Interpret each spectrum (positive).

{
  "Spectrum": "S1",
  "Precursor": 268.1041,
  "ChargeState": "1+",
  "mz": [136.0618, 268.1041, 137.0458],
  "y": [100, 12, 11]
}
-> Fragments: 137.0458 C5H5N4O+, 136.0618 C5H6N5+. Ion C10H14N5O4+, likely [M+H]+ of C10H13N5O4; structure open. Class: Purine nucleosides. tR 0.3 min.
Chance of each structure for C10H13N5O4 [M+H]+: Adenosine, Nc1ncnc2c1ncn2C1OC(CO)C(O)C1O, p=0.28; not listed, p=0.72

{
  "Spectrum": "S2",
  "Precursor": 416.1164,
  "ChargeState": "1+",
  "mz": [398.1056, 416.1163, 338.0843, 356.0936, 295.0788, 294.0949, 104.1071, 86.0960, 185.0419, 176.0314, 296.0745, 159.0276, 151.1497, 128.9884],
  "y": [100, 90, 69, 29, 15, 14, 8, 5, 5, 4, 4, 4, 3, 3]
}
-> Ion C15H23NNaO11+, likely [M+Na]+ of C15H23NO11; structure open. tR 0.3 min.
Chance of each structure for C15H23NO11 [M+Na]+: CC(=O)NC1C(O)CC(O)(C(=O)O)OC1C(O)C(COC(C)=O)OC(C)=O, p=0.08; CC(=O)NC1C(O)CC(O)(C(=O)O)OC1C(OC(C)=O)C(O)COC(C)=O, p=0.08; not listed, p=0.84

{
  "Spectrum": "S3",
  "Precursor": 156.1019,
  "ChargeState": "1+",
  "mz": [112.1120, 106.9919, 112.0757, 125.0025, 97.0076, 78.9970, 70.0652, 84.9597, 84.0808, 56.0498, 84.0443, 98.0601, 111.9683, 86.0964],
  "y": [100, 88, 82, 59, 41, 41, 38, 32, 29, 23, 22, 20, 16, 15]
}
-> Main product ions: 112.1120 C7H14N+, 112.0757 C6H10NO+, 84.0808 C5H10N+, 84.0443 C4H6NO+, 70.0652 C4H8N+, 56.0498 C3H6N+. Ion formula C8H14NO2+; adduct and structure open. tR 0.5 min.
Chance of each structure for C8H15NO3 [M+H-H2O]+: CC(=O)CC(C)NC(C)C(=O)O, p=0.05; N-acetyl-l-leucine, CC(=O)NC(CC(C)C)C(=O)O, p=0.05; not listed, p=0.90

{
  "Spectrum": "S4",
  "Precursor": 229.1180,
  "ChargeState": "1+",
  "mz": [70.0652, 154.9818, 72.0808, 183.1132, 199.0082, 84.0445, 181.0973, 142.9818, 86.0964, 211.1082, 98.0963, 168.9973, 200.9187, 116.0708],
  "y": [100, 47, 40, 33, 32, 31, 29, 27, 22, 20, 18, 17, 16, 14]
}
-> Ion formula C10H17N2O4+; adduct and structure open. tR 0.7 min.

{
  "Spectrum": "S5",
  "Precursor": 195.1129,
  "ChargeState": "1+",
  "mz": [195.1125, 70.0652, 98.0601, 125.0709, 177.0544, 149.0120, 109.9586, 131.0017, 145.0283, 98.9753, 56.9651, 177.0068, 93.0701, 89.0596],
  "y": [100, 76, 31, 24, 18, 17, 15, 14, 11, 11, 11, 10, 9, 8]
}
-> Ion formula C10H15N2O2+; adduct and structure open. Class: Carboxylic acids and derivatives. tR 0.8 min.
Chance of each structure for C10H14N2O2 [M+H]+: O=C1C2CCCN2C(=O)C2CCCN12, p=0.29; C=CCC1NC(=O)C2CCCN2C1=O, p=0.08; 3,6-bis(prop-2-enyl)piperazine-2,5-dione, C=CCC1NC(=O)C(CC=C)NC1=O, p=0.04; not listed, p=0.59

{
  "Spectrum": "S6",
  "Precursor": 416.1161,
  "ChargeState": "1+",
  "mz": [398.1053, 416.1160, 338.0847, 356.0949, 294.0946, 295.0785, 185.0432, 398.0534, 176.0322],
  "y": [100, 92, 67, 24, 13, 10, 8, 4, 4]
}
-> Peaks explained: 398.1053 C15H21NNaO10+, 356.0949 C13H19NNaO9+, 338.0847 C13H17NNaO8+. Ion C15H23NNaO11+, likely [M+Na]+ of C15H23NO11; structure open. tR 2.1 min.
Chance of each structure for C15H23NO11 [M+Na]+: CC(=O)NC1C(O)CC(O)(C(=O)O)OC1C(O)C(COC(C)=O)OC(C)=O, p=0.11; CC(=O)NC1C(O)CC(O)(C(=O)O)OC1C(OC(C)=O)C(O)COC(C)=O, p=0.10; not listed, p=0.79

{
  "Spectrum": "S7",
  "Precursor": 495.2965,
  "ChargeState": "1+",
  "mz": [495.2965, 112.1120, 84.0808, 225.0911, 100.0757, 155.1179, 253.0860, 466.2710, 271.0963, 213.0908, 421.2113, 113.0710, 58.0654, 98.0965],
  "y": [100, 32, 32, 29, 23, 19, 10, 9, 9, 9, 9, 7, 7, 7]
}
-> Ion C28H39N4O4+, likely [M+H]+ of C28H38N4O4; structure open. Class: Macrolactams. tR 2.2 min.
Chance of each structure for C28H38N4O4 [M+H]+: O=C1CC2NCCCNCCCCN(CCCN1)C(=O)CCc1ccc(O)c(c1)Oc1ccc2cc1 (in silico), p=0.17; O=C1CC2NCCCNCCCCN(CCCN1)C(=O)C(Cc1ccc(O)cc1)c1cc2ccc1O (in silico), p=0.03; not listed, p=0.80

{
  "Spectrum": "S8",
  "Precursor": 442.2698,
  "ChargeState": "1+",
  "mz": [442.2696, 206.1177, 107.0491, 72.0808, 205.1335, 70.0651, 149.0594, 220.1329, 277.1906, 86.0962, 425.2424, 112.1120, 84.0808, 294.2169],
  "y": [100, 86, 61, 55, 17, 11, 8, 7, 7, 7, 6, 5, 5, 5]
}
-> Fragments: 206.1177 C12H16NO2+, 107.0491 C7H7O+. Ion C25H36N3O4+, likely [M+H]+ of C25H35N3O4; structure open. Class: Phenols. tR 2.3 min.
Chance of each structure for C25H35N3O4 [M+H]+: NCCCCN(CCCNC(=O)CCc1ccc(O)cc1)C(=O)CCc1ccc(O)cc1 (in silico), p=0.17; O=C(CCc1ccc(O)cc1)NCCCCNCCCNC(=O)CCc1ccc(O)cc1 (in silico), p=0.03; not listed, p=0.80

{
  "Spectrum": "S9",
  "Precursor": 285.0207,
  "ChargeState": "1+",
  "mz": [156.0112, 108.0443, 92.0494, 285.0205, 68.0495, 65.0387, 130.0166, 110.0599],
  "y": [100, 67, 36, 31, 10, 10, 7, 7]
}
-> Fragment formulas: 156.0112 C6H6NO2S+, 108.0443 C6H6NO+. [M+H]+, C10H9ClN4O2S, Nc1ccc(S(=O)(=O)Nc2ccc(Cl)nn2)cc1, Sulfachloropyridazine [level 2]. Belongs to Benzenoids > Benzene and substituted derivatives. tR 2.4 min.

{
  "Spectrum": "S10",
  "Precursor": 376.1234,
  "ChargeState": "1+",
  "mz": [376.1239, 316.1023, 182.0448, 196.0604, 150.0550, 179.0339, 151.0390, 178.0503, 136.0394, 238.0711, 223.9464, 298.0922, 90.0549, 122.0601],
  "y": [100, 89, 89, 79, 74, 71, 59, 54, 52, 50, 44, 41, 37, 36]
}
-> Ion formula C15H22NO10+; adduct and structure open. tR 2.4 min.

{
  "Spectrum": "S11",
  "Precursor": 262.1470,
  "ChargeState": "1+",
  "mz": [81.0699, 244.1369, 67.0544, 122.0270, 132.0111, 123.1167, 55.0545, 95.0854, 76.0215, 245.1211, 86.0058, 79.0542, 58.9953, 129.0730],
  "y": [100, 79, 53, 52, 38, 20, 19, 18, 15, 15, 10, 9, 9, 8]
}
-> Fragments: 244.1369 C12H22NO2S+, 132.0111 C4H6NO2S+, 123.1167 C9H15+, 122.0270 C3H8NO2S+, 81.0699 C6H9+, 67.0544 C5H7+. Ion C12H24NO3S+, likely [M+H]+ of C12H23NO3S; structure open. Class: Carboxylic acids and derivatives. tR 2.5 min.
Chance of each structure for C12H23NO3S [M+H]+: CCCCCC(O)C=CCNC(CS)C(=O)O, p=0.18; CCCCCCC(O)CC1NC(C(=O)O)CS1 (in silico), p=0.13; not listed, p=0.69

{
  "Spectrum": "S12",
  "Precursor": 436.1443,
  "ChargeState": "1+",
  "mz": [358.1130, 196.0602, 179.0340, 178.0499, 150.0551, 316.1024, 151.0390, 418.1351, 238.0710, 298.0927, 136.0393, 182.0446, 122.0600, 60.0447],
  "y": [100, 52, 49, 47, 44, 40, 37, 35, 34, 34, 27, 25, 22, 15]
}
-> Ion formula C17H26NO12+; adduct and structure open. tR 2.6 min.

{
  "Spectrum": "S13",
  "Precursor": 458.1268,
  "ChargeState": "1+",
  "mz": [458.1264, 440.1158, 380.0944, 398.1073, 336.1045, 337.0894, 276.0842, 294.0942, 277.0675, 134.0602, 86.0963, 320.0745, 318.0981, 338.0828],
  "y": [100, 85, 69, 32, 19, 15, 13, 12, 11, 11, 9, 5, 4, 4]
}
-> Ion C17H25NNaO12+, likely [M+Na]+ of C17H25NO12; structure open. tR 2.6 min.
Chance of each structure for C17H25NO12 [M+Na]+: CC(=O)NC1C(OC(C)=O)CC(O)(C(=O)O)OC1C(O)C(COC(C)=O)OC(C)=O, p=0.11; CC(=O)NC1C(OC(C)=O)CC(O)(C(=O)O)OC1C(OC(C)=O)C(O)COC(C)=O, p=0.07; CC(=O)NC1C(O)CC(O)(C(=O)O)OC1C(OC(C)=O)C(COC(C)=O)OC(C)=O, p=0.06; not listed, p=0.76

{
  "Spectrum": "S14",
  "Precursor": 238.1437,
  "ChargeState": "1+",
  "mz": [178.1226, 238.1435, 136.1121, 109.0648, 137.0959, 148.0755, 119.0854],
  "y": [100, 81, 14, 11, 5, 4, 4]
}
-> Ion C13H20NO3+, likely [M+H]+ of C13H19NO3; structure open. Class: Azoles. tR 2.7 min.

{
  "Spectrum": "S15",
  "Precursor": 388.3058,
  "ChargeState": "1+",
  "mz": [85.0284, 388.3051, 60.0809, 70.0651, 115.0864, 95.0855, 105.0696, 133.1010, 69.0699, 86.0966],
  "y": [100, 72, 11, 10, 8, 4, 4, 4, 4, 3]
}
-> CAR 14:0;O, C21H41NO5, [M+H]+; acylcarnitine by its class-specific fragments. tR 2.7 min.

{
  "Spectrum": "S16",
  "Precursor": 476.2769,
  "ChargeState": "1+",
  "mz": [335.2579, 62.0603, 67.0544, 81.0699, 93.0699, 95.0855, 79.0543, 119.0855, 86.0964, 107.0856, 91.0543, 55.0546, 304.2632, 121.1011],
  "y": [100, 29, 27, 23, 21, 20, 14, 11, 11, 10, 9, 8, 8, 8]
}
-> Peaks explained: 335.2579 C21H35O3+, 67.0544 C5H7+, 62.0603 C2H8NO+. Lipid: LPE 18:3 (C23H42NO7P, [M+H]+). tR 2.8 min.

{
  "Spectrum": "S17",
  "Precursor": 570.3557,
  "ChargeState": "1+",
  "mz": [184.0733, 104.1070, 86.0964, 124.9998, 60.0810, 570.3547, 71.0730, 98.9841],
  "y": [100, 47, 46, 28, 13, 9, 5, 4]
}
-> LPC 22:5, C30H52NO7P, [M+H]+; lysophosphatidylcholine by its class-specific fragments. tR 2.9 min.

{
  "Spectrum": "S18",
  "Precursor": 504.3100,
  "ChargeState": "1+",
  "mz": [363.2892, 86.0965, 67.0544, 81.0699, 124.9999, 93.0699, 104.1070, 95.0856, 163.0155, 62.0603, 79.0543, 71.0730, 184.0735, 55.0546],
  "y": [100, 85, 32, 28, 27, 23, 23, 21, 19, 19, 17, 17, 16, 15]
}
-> Assigned ions: 363.2892 C23H39O3+, 86.0965 C5H12N+, 67.0544 C5H7+. Ion formula C25H47NO7P+; adduct and structure open. Class: Glycerophospholipids. tR 2.9 min.

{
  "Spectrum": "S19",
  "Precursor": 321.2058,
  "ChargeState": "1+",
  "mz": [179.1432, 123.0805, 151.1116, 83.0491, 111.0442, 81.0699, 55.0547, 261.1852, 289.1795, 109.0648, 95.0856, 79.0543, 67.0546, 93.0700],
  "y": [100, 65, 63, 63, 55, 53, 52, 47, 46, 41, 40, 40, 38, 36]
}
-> Ion formula C19H29O4+; adduct and structure open. tR 3.0 min.

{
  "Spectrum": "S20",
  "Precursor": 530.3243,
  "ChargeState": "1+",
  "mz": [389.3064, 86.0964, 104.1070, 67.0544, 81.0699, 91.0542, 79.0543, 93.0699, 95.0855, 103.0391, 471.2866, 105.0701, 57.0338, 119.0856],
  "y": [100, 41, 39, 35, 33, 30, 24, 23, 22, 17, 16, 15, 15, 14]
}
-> Main product ions: 104.1070 C5H14NO+, 91.0542 C7H7+, 86.0964 C5H12N+, 81.0699 C6H9+, 79.0543 C6H7+, 67.0544 C5H7+. Ion formula C27H49NO7P+; adduct and structure open. Class: Glycerophospholipids. tR 3.0 min.

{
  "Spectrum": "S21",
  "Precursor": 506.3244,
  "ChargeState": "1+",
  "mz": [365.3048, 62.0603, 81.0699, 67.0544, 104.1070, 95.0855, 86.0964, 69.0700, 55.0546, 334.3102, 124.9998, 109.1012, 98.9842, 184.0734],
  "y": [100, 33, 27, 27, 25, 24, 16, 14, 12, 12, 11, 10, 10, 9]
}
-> Ion formula C25H49NO7P+; adduct and structure open. Class: Glycerophospholipids. tR 3.0 min.

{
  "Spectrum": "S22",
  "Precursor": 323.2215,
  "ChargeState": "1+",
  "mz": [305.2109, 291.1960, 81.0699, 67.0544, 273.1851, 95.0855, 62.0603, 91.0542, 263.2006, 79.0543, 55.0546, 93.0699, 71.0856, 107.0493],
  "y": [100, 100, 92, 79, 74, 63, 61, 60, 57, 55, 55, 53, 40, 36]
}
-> Ion formula C19H31O4+; adduct and structure open. tR 3.0 min.

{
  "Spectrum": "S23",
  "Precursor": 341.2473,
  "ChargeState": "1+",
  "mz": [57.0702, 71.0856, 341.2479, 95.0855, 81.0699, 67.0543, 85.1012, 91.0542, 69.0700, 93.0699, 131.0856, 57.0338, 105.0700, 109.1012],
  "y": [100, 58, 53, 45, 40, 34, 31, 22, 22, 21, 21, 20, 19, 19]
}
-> Tentative composition C23H33O2+. tR 3.2 min.

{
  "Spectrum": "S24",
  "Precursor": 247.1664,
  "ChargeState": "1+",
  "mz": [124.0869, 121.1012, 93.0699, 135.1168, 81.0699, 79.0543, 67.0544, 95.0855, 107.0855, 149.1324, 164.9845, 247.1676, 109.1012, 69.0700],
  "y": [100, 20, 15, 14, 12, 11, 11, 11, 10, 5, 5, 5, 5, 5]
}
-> Assigned ions: 124.0869 C6H10N3+, 93.0699 C7H9+. Ion formula C12H19N6+; adduct and structure open. tR 3.2 min.

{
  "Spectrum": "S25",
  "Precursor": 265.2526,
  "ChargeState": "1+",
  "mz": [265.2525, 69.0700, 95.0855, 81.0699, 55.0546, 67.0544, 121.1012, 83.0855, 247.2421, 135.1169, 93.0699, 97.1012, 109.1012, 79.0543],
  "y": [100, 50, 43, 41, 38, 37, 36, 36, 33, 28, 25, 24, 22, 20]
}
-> Ion formula C18H33O+; adduct and structure open. Class: Fatty Acyls. tR 3.3 min.

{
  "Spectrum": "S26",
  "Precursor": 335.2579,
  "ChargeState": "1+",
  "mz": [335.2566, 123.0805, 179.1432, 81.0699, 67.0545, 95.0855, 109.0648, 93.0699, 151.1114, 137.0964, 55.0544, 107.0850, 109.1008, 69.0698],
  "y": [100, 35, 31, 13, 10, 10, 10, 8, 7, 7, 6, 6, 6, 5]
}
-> Peaks explained: 179.1432 C12H19O+, 123.0805 C8H11O+, 81.0699 C6H9+. Ion formula C21H35O3+; adduct and structure open. tR 3.4 min.

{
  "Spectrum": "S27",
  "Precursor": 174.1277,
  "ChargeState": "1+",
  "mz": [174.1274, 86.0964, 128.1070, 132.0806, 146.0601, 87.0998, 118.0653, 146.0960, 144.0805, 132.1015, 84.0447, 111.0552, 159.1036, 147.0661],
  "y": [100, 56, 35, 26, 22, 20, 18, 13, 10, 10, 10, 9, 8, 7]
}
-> Ion formula C12H16N+; adduct and structure open. tR 3.7 min.

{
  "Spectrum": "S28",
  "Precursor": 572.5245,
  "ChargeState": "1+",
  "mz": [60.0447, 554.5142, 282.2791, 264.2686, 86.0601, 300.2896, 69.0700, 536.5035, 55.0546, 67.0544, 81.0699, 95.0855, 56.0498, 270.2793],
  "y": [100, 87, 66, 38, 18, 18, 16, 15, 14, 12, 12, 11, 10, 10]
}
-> Ion formula C34H70NO5+; adduct and structure open. Class: Sphingolipids. tR 3.7 min.

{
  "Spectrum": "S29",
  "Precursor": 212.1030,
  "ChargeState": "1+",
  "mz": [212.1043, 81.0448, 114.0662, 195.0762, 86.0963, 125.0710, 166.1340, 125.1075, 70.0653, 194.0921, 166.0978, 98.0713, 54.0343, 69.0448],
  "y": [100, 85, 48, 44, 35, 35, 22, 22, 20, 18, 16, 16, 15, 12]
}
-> Ion formula C9H14N3O3+; adduct and structure open. tR 4.0 min.

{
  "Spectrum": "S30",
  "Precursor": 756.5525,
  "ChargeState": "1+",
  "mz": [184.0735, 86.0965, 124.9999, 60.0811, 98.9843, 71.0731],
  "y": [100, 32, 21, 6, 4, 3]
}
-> Lipid: PC 34:3 (C42H78NO8P, [M+H]+). tR 4.1 min.

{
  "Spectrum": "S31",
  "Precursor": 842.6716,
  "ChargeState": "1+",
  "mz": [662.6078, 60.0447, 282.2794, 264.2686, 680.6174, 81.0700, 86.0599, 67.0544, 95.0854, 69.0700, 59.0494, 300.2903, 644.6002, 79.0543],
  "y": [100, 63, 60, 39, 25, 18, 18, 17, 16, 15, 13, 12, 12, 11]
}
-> Ion C48H92NO10+, likely [M+H]+ of C48H91NO10; structure open. tR 4.4 min.

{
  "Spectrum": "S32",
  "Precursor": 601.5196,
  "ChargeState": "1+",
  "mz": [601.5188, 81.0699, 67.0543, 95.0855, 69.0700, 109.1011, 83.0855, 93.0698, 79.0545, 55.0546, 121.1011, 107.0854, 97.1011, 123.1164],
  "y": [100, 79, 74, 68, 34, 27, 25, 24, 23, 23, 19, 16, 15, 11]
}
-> Ion formula C39H69O4+; adduct and structure open. Class: Glycerolipids. tR 4.8 min.

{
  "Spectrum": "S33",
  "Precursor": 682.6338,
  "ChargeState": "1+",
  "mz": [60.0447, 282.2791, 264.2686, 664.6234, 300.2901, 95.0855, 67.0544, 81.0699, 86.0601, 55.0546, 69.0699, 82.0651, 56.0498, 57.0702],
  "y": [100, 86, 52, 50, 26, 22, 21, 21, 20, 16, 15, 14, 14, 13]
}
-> Ion formula C42H84NO5+; adduct and structure open. Class: Sphingolipids. tR 4.9 min.

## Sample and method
Organism: Mus musculus
Mass spectrometer: Q Exactive
Setting: ileum
Material: small intestine tissue
Time: 12 days post infection
Method: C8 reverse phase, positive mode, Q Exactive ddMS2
Distance from anus: 10 cm
Treatment: uninfected control
Health: healthy
Project: Mice GIMap Small-Intestine Positive
